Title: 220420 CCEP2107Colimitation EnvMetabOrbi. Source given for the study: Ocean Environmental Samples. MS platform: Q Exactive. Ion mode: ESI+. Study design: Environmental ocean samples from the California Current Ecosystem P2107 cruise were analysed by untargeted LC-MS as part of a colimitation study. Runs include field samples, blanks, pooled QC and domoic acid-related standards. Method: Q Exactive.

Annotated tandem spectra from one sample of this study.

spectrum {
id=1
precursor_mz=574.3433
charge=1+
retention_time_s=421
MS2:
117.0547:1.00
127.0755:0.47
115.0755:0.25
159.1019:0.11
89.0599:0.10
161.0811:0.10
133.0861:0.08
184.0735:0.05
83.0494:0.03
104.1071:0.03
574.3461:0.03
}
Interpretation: Fragment formulas: 161.0811 C7H13O4+, 159.1019 C8H15O3+, 127.0755 C7H11O2+, 117.0547 C5H9O3+, 115.0755 C6H11O2+, 89.0599 C4H9O2+. C25H52NO13+; most likely C25H48O13 as [M+NH4]+. No structure assigned.
Candidates, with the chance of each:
- 42% C=COCCOCCOCCOCCOCCOCCOCCOCCOCCOCCOCC(=O)OC as [M+NH4]+
- 8% CCCC(=O)OCCOCCOCCOCCOCCOCCOCCOCCOCCOCC(=O)OC as [M+NH4]+
- 8% C=COCCOCCOCCOCCOCCOCCOCCOCCOCCOCCOCCC(=O)O as [M+NH4]+
- 4% COC(=O)COCCOCCOCCOCCOCCOCCOCCOCCOCC(=O)OC(C)(C)C as [M+NH4]+
- 4% COC(=O)COCCOCCOCCOCCOCCOCCOCCOCCOCCOCCOCCN as [M+H]+
- 34% none of these

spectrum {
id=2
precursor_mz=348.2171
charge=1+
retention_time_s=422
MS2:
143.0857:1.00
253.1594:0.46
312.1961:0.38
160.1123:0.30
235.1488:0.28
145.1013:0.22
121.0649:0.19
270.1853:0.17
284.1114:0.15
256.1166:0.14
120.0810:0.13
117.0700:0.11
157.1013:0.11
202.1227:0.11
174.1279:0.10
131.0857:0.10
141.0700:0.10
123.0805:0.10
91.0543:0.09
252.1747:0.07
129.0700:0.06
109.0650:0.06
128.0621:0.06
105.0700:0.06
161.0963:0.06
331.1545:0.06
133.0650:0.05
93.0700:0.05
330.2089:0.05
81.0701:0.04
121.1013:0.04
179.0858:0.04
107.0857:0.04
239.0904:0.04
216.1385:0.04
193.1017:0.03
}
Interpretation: Main product ions: 312.1961 C20H26NO2+, 253.1594 C18H21O+, 235.1488 C18H19+, 160.1123 C11H14N+, 145.1013 C11H13+, 143.0857 C11H11+. Ion formula C20H30NO4+; adduct and structure open.

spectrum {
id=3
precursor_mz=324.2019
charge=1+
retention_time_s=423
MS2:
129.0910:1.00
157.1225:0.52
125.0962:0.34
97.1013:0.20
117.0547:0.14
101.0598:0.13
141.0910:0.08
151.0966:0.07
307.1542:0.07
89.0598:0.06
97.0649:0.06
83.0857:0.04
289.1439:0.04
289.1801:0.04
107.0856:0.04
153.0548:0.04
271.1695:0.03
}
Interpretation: Fragment formulas: 157.1225 C9H17O2+, 129.0910 C7H13O2+, 125.0962 C8H13O+, 97.1013 C7H13+. C14H30NO7+; most likely C14H26O7 as [M+NH4]+. No structure assigned.

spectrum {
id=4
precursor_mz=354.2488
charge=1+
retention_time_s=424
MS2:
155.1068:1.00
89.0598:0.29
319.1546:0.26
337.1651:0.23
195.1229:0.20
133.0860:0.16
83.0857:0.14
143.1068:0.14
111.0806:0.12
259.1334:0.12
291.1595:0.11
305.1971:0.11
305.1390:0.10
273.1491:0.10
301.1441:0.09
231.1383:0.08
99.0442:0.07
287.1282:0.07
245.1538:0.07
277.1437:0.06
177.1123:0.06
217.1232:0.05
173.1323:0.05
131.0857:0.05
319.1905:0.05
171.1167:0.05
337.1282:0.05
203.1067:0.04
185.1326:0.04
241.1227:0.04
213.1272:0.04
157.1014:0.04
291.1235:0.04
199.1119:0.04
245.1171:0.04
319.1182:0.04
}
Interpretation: Fragments: 195.1229 C8H19O5+, 155.1068 C9H15O2+, 143.1068 C8H15O2+, 133.0860 C6H13O3+, 89.0598 C4H9O2+, 83.0857 C6H11+. C16H36NO7+; most likely C16H32O7 as [M+NH4]+. No structure assigned.

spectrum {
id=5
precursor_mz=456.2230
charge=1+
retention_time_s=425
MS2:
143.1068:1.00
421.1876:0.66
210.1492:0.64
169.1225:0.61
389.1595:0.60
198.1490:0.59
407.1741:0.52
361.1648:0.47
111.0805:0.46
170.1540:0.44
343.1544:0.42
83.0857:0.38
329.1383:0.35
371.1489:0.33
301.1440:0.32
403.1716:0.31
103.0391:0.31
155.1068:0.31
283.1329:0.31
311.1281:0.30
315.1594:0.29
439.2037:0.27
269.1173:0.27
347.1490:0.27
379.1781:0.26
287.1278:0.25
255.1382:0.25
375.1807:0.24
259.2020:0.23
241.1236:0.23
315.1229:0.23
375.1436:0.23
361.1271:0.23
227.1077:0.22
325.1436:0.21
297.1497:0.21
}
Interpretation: Fragment formulas: 389.1595 C21H25O7+, 361.1648 C20H25O6+, 210.1492 C12H20NO2+, 198.1490 C11H20NO2+, 169.1225 C10H17O2+, 143.1068 C8H15O2+. Ion formula C22H34NO9+; adduct and structure open.

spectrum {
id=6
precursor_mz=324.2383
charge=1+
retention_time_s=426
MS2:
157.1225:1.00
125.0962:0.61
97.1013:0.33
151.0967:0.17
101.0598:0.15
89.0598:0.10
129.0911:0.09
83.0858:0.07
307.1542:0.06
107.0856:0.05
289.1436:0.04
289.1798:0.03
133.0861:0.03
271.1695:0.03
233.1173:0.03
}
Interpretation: Fragments: 157.1225 C9H17O2+, 151.0967 C6H15O4+, 125.0962 C8H13O+, 101.0598 C5H9O2+, 97.1013 C7H13+, 89.0598 C4H9O2+. C15H34NO6+; most likely C15H30O6 as [M+NH4]+. No structure assigned.

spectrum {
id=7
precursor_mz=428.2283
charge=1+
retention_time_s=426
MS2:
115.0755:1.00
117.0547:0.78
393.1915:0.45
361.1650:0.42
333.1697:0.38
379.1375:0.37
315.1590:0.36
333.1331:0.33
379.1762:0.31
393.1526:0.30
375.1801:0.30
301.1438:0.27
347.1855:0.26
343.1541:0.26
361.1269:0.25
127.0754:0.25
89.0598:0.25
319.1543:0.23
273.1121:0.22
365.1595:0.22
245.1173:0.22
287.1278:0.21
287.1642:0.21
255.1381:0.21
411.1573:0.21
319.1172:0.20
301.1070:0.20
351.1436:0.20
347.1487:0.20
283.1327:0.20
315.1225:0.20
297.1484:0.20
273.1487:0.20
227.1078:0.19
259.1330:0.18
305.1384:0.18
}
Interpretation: C21H34NO8+; most likely C21H30O8 as [M+NH4]+. No structure assigned.

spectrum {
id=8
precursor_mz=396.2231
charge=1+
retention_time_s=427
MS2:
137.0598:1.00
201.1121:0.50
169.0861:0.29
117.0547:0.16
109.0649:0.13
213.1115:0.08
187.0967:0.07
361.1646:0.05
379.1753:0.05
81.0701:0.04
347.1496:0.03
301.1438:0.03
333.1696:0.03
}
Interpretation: Peaks explained: 201.1121 C10H17O4+, 169.0861 C9H13O3+, 137.0598 C8H9O2+. C17H34NO9+; most likely C17H30O9 as [M+NH4]+. No structure assigned.

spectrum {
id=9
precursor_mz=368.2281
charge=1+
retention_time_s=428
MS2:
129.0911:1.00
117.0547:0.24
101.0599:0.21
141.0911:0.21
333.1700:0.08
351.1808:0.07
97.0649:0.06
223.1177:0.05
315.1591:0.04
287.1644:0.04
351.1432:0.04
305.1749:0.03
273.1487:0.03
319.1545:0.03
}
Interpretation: Main product ions: 129.0911 C7H13O2+, 117.0547 C5H9O3+, 101.0599 C5H9O2+. C16H34NO8+; most likely C16H30O8 as [M+NH4]+. No structure assigned.

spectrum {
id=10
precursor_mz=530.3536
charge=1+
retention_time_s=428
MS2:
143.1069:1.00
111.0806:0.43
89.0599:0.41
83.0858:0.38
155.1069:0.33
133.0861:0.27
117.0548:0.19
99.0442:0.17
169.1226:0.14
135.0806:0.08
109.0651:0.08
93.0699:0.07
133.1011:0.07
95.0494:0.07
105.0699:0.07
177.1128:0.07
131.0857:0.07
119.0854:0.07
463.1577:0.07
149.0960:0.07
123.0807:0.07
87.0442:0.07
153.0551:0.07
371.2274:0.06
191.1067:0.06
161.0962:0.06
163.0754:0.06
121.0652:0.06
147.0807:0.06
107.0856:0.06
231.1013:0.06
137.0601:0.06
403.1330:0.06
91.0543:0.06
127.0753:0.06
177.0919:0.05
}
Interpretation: Fragments: 143.1069 C8H15O2+, 111.0806 C7H11O+. C24H52NO11+; most likely C24H48O11 as [M+NH4]+. No structure assigned.

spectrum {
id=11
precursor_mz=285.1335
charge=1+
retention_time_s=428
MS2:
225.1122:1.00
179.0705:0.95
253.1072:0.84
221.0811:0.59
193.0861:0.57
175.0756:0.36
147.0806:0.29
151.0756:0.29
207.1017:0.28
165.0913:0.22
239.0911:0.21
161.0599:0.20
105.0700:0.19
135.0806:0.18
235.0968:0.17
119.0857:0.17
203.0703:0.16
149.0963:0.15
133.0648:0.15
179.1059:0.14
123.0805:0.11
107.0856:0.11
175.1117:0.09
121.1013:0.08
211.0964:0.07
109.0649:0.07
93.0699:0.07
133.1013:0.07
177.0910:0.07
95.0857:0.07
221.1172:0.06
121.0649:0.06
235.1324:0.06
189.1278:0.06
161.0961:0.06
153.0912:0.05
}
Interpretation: Fragment formulas: 253.1072 C13H17O5+, 225.1122 C12H17O4+, 179.0705 C10H11O3+. C14H21O6+; most likely C14H20O6 as [M+H]+. No structure assigned.

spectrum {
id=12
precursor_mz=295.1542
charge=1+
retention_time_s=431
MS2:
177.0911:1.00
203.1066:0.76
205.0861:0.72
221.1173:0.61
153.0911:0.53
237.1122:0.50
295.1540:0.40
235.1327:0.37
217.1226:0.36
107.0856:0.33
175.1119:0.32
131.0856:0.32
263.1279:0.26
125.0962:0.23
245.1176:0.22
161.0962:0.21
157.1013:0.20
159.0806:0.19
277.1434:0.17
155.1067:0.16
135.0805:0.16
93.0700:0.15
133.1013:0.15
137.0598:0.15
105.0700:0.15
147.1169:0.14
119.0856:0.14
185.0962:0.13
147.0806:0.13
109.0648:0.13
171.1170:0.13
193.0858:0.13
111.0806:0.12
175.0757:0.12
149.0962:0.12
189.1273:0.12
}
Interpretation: Peaks explained: 237.1122 C13H17O4+, 221.1173 C13H17O3+, 205.0861 C12H13O3+, 203.1066 C13H15O2+, 177.0911 C11H13O2+, 153.0911 C9H13O2+. Ion formula C16H23O5+; adduct and structure open.
